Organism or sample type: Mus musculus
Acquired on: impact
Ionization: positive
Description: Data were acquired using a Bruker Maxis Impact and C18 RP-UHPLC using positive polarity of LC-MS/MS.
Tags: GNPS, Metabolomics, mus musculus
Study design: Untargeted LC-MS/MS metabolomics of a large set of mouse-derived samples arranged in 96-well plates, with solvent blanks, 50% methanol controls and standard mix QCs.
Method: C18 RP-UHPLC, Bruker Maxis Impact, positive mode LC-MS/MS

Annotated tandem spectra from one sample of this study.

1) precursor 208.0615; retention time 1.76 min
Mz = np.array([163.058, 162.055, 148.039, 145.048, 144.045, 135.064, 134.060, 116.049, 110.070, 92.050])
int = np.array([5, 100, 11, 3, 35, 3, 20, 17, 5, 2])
ann = ["", "C9H8NO2+ (CH2O2 lost)", "C8H6NO2+ (C2H4O2 lost)", "", "C9H6NO+ (CH2O2 + H2O lost)", "", "C8H8NO+ (C2H2O3 lost)", "C8H6N+ (C2H4O4 lost)", "", ""]
Call: Likely formula C10H9NO4 ([M+H]+, ion C10H10NO4+). Class: Indoles and derivatives.
Chance of each structure for C10H9NO4 [M+H]+: 14% 2-(7-hydroxy-2-oxo-1,3-dihydroindol-3-yl)acetic acid, O=C(O)CC1C(=O)Nc2c(O)cccc21 | 5% 2-(6-hydroxy-2-oxo-1,3-dihydroindol-3-yl)acetic acid, O=C(O)CC1C(=O)Nc2cc(O)ccc21 | 3% 2-(5-hydroxy-2-oxo-1,3-dihydroindol-3-yl)acetic acid, O=C(O)CC1C(=O)Nc2ccc(O)cc21 (in silico) | 78% something else

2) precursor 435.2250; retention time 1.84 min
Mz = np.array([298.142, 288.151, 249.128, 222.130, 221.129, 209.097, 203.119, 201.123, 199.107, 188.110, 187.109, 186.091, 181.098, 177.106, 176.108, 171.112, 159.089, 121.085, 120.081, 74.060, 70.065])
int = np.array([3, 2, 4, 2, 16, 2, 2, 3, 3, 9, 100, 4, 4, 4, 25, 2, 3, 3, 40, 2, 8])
ann = ["", "", "C18H17O+", "", "C12H17N2O2+", "", "", "", "", "", "C8H15N2O3+", "C12H12NO+", "C9H13N2O2+", "", "C11H14NO+", "", "", "", "", "", "C4H8N+"]
Call: Likely formula C21H30N4O6 ([M+H]+, ion C21H31N4O6+). Class: Polypeptides.
Chance of each structure for C21H30N4O6 [M+H]+: 21% CC(NC(=O)C1CCCN1C(=O)C(NC(=O)C(N)Cc1ccccc1)C(C)O)C(=O)O (in silico) | 79% something else

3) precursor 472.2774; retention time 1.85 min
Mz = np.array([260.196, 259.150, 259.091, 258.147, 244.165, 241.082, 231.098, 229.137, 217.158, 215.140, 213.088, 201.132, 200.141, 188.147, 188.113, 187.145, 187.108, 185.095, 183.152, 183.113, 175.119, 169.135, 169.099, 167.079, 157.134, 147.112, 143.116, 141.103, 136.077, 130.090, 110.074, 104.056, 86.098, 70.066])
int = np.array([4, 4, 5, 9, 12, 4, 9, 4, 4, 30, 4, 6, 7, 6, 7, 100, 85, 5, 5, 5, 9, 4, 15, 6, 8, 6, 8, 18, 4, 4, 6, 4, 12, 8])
ann = ["", "", "", "C11H20N3O4+", "C11H22N3O3+", "", "C9H15N2O5+", "", "", "C10H19N2O3+", "C9H13N2O4+", "", "C9H18N3O2+", "", "", "C9H19N2O2+", "C8H15N2O3+", "", "", "C9H15N2O2+", "C6H15N4O2+", "", "C8H13N2O2+", "", "C8H17N2O+", "", "", "C7H13N2O+", "", "", "", "", "", "C4H8N+"]
Call: Likely formula C21H37N5O7 ([M+H]+, ion C21H38N5O7+). Class: Polypeptides.
Chance of each structure for C21H37N5O7 [M+H]+: 17% CC(C)CC(NC(=O)C(N)C(C)O)C(=O)NC(C)C(=O)N1CCCC1C(=O)NC(C)C(=O)O (in silico) | 83% something else

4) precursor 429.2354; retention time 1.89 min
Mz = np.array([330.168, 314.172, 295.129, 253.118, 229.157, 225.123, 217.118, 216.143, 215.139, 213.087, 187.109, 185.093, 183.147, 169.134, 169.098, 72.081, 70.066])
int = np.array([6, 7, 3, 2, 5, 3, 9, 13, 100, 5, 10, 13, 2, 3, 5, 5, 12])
ann = ["", "C14H24N3O5+", "", "", "", "", "C9H17N2O4+", "", "C10H19N2O3+", "C9H13N2O4+", "C8H15N2O3+", "C8H13N2O3+", "", "", "C8H13N2O2+", "C4H10N+", "C4H8N+"]
Call: Likely formula C19H32N4O7 ([M+H]+, ion C19H33N4O7+). Class: Polypeptides.
Chance of each structure for C19H32N4O7 [M+H]+: 16% CC(C)C(N)C(=O)NC(CC(=O)O)C(=O)N1CCCC1C(=O)NC(C(=O)O)C(C)C (in silico) | 84% something else

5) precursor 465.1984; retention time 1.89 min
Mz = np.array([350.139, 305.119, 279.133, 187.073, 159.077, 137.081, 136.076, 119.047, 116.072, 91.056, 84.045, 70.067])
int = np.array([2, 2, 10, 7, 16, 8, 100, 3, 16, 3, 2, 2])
ann = ["", "", "C14H19N2O4+", "C7H11N2O4+", "C6H11N2O3+", "", "C8H10NO+", "", "C5H10NO2+", "", "", ""]
Call: Likely formula C21H28N4O8 ([M+H]+, ion C21H29N4O8+).

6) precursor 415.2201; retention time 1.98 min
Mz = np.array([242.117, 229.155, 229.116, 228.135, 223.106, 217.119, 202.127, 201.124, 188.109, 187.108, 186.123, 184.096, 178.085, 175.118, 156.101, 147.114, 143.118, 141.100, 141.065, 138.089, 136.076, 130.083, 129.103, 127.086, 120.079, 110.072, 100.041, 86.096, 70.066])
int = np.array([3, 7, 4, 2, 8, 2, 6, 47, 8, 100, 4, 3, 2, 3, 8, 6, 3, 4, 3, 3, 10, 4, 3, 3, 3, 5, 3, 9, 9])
ann = ["", "C11H21N2O3+", "C5H17N4O6+", "", "", "", "", "C9H17N2O3+", "", "C8H15N2O3+", "", "", "", "", "C8H14NO2+", "C6H15N2O2+", "", "", "", "", "C8H10NO+", "", "", "", "", "C5H8N3+", "", "C5H12N+", "C4H8N+"]
Call: Likely formula C18H30N4O7 ([M+H]+, ion C18H31N4O7+). Class: Polypeptides.
Chance of each structure for C18H30N4O7 [M+H]+: 8% CCC(C)C(NC(=O)C(N)CC(=O)O)C(=O)N1CCCC1C(=O)NC(C)C(=O)O (in silico) | 4% CC(C)CC(NC(=O)C(N)CC(=O)O)C(=O)N1CCCC1C(=O)NC(C)C(=O)O (in silico) | 88% something else

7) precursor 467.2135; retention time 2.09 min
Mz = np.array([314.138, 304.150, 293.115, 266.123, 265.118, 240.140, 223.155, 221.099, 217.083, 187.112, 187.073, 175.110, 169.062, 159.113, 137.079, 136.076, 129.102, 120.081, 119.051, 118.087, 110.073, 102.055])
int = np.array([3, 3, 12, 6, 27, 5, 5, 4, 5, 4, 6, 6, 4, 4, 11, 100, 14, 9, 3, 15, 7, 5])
ann = ["", "", "C14H17N2O5+", "", "C13H17N2O4+", "C16H18NO+", "", "", "C8H13N2O5+", "C13H15O+", "C7H11N2O4+", "", "C7H9N2O3+", "", "", "C8H10NO+", "", "", "", "C5H12NO2+", "", "C4H8NO2+"]
Call: Likely formula C21H30N4O8 ([M+H]+, ion C21H31N4O8+). Class: Polypeptides.
Chance of each structure for C21H30N4O8 [M+H]+: 22% CC(C)C(NC(=O)CNC(=O)C(CCC(=O)O)NC(=O)C(N)Cc1ccc(O)cc1)C(=O)O (in silico) | 78% something else

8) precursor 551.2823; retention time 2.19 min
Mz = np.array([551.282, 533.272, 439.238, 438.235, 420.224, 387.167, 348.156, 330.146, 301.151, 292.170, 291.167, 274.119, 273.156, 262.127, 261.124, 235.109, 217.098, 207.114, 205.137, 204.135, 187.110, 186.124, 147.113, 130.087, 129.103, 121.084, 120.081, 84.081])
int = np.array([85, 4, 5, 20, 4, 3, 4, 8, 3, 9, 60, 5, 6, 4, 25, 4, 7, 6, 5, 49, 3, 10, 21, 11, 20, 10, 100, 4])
ann = ["C25H39N6O8+ precursor", "C25H37N6O7+ (H2O lost)", "", "C20H32N5O6+", "", "", "", "C17H20N3O4+", "", "", "C11H23N4O5+", "C14H16N3O3+", "C11H21N4O4+", "", "C14H17N2O3+", "", "C12H13N2O2+", "C11H15N2O2+", "", "C8H18N3O3+", "", "C8H16N3O2+", "C6H15N2O2+", "C6H12NO2+", "", "", "", "C5H10N+"]
Call: Likely formula C25H38N6O8 ([M+H]+, ion C25H39N6O8+). Class: Polypeptides.
Chance of each structure for C25H38N6O8 [M+H]+: 23% CC(=O)NC(C)C(=O)NC(Cc1ccccc1)C(=O)NC(CO)C(=O)NCC(=O)NC(CCCCN)C(=O)O (in silico) | 77% something else
